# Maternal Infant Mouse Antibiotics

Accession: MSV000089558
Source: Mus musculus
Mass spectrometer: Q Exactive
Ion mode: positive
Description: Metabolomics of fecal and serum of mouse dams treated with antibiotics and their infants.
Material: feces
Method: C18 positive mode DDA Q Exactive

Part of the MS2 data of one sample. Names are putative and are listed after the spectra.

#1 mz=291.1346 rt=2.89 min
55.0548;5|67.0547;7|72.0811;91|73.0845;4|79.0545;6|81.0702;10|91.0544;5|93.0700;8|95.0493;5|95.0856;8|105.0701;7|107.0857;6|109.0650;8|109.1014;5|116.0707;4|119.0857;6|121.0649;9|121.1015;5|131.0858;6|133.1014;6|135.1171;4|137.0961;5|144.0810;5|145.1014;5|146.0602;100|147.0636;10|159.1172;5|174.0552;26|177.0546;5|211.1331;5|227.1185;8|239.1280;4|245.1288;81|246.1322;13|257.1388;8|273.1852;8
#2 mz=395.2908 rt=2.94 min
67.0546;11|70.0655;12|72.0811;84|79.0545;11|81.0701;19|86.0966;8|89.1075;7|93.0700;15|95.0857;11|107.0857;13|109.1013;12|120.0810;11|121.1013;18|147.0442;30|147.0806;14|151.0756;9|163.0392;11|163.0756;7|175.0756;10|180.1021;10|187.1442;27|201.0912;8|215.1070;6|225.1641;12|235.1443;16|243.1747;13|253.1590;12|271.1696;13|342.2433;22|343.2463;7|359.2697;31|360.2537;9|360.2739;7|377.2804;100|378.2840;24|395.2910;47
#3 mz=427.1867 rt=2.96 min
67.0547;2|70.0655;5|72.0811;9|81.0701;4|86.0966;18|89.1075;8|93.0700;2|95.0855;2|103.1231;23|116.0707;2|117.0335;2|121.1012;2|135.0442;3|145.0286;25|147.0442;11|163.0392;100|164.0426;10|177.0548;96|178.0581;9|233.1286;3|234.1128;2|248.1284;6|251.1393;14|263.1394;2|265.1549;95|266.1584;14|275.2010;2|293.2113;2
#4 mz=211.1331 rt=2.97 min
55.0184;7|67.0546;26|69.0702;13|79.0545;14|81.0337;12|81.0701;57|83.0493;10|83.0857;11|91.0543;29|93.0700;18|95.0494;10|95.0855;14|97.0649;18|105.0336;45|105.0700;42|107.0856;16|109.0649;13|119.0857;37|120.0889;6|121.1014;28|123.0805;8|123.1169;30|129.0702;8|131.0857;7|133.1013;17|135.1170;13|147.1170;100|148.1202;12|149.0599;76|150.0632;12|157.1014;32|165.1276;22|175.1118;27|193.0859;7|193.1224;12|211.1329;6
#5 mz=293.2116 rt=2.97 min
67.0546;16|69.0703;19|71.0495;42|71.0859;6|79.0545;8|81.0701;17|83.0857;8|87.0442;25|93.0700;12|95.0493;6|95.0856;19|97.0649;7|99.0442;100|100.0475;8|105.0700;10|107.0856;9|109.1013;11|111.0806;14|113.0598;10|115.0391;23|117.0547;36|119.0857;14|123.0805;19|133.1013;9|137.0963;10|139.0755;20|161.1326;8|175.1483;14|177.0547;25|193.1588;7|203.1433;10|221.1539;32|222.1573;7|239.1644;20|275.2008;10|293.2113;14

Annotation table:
1 (291.1346): Ion C15H19N2O4+, likely [M+H]+ of C15H18N2O4; structure open. Likely class: Carboxylic acids and derivatives.
Annotated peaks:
- 55.0548: C4H7+
- 67.0547: C5H7+
- 72.0811: C4H10N+
- 79.0545: C6H7+
- 81.0702: C6H9+
- 91.0544: C7H7+
- 93.0700: C7H9+
- 95.0493: C6H7O+
- 95.0856: C7H11+
- 105.0701: C8H9+
- 107.0857: C8H11+
- 109.0650: C7H9O+
- 109.1014: C8H13+
- 116.0707: C5H10NO2+
- 119.0857: C9H11+
- 121.0649: C8H9O+
- 131.0858: C10H11+
- 133.1014: C10H13+
- 135.1171: C10H15+
- 137.0961: C9H13O+
- 144.0810: C10H10N+
- 145.1014: C11H13+
- 146.0602: C9H8NO+
- 159.1172: C12H15+
- 174.0552: C10H8NO2+
- 177.0546: C10H9O3+
- 227.1185: C14H15N2O+
- 245.1288: C14H17N2O2+
2 (395.2908): Ion C22H39N2O4+, likely [M+H]+ of C22H38N2O4; structure open.
Annotated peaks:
- 67.0546: C5H7+
- 70.0655: C4H8N+
- 72.0811: C4H10N+
- 79.0545: C6H7+
- 81.0701: C6H9+
- 86.0966: C5H12N+
- 89.1075: C4H13N2+
- 93.0700: C7H9+
- 95.0857: C7H11+
- 107.0857: C8H11+
- 109.1013: C8H13+
- 120.0810: C8H10N+
- 147.0442: C9H7O2+
- 147.0806: C10H11O+
- 151.0756: C9H11O2+
- 163.0392: C9H7O3+
- 163.0756: C10H11O2+
- 175.0756: C11H11O2+
- 180.1021: C10H14NO2+
- 187.1442: C9H19N2O2+
- 201.0912: C13H13O2+
- 215.1070: C14H15O2+
- 235.1443: C13H19N2O2+
- 342.2433: C22H32NO2+
- 359.2697: C22H35N2O2+
- 360.2537: C22H34NO3+
- 377.2804: C22H37N2O3+
- 395.2910: precursor
3 (427.1867): Ion C23H27N2O6+, likely [M+H]+ of C23H26N2O6; structure open. Likely class: Phenols.
Annotated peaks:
- 70.0655: C4H8N+
- 72.0811: C4H10N+
- 86.0966: C5H12N+
- 89.1075: C4H13N2+
- 103.1231: C5H15N2+
- 145.0286: C9H5O2+
- 147.0442: C9H7O2+
- 163.0392: C9H7O3+
- 177.0548: C10H9O3+
- 248.1284: C14H18NO3+
- 251.1393: C13H19N2O3+
- 265.1549: C14H21N2O3+
Chance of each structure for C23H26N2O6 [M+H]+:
- COc1cc(C=CC(=O)NCCCCNC(=O)C=Cc2ccc(O)c(O)c2)ccc1O (in silico): 0.20
- something else: 0.80
4 (211.1331): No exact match. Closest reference: FA 12:2;O2 ([M+H]+ 229.1434), shifted by -18.0106 (-H2O). 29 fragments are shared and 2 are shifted. Ion formula C12H19O3+. Treat the relationship as a lead only.
Annotated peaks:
- 55.0184: C3H3O+
- 67.0546: C5H7+
- 69.0702: C5H9+
- 79.0545: C6H7+
- 81.0701: C6H9+
- 83.0493: C5H7O+
- 83.0857: C6H11+
- 91.0543: C7H7+
- 93.0700: C7H9+
- 95.0494: C6H7O+
- 95.0855: C7H11+
- 97.0649: C6H9O+
- 105.0700: C8H9+
- 107.0856: C8H11+
- 109.0649: C7H9O+
- 119.0857: C9H11+
- 123.0805: C8H11O+
- 123.1169: C9H15+
- 129.0702: C10H9+
- 133.1013: C10H13+
- 147.1170: C11H15+
- 157.1014: C12H13+
- 165.1276: C11H17O+
- 175.1118: C12H15O+
- 193.1224: C12H17O2+
- 211.1329: precursor
5 (293.2116): The ion is C18H29O3+.
Annotated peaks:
- 67.0546: C5H7+
- 69.0703: C5H9+
- 71.0495: C4H7O+
- 71.0859: C5H11+
- 79.0545: C6H7+
- 81.0701: C6H9+
- 83.0857: C6H11+
- 87.0442: C4H7O2+
- 93.0700: C7H9+
- 95.0493: C6H7O+
- 95.0856: C7H11+
- 97.0649: C6H9O+
- 99.0442: C5H7O2+
- 105.0700: C8H9+
- 107.0856: C8H11+
- 109.1013: C8H13+
- 111.0806: C7H11O+
- 113.0598: C6H9O2+
- 115.0391: C5H7O3+
- 117.0547: C5H9O3+
- 119.0857: C9H11+
- 123.0805: C8H11O+
- 133.1013: C10H13+
- 137.0963: C9H13O+
- 139.0755: C8H11O2+
- 161.1326: C12H17+
- 175.1483: C13H19+
- 193.1588: C13H21O+
- 203.1433: C14H19O+
- 221.1539: C14H21O2+
- 239.1644: C14H23O3+
- 275.2008: C18H27O2+
- 293.2113: precursor
